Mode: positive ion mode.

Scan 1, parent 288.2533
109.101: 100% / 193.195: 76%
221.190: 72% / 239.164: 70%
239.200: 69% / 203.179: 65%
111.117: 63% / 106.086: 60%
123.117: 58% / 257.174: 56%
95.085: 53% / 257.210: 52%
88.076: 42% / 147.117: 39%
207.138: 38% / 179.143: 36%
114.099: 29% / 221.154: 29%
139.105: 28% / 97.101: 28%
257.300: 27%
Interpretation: Ion formula C16H34NO3+; adduct and structure open. Confidence 1.00. RT = 21.8 min.
Peak formulas, by exact mass: m/z 95.085 C7H11+; m/z 97.101 C7H13+; m/z 109.101 C8H13+; m/z 111.117 C8H15+; m/z 123.117 C9H15+; m/z 147.117 C11H15+; m/z 193.195 C14H25+ (loss of C2H9NO3); m/z 203.179 C15H23+ (loss of CH11NO3); m/z 221.190 C15H25O+ (loss of CH9NO2); m/z 239.200 C15H27O2+ (loss of CH7NO); m/z 257.210 C15H29O3+ (loss of CH5N)

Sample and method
Listed for the study as a whole: Synechococcus, environmental samples
Acquired on: Q Exactive HF
Preparation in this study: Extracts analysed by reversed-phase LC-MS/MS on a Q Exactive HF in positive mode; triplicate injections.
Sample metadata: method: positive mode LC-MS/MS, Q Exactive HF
Title: DOM Interlab-LCMS 2021 - Lab24
Repository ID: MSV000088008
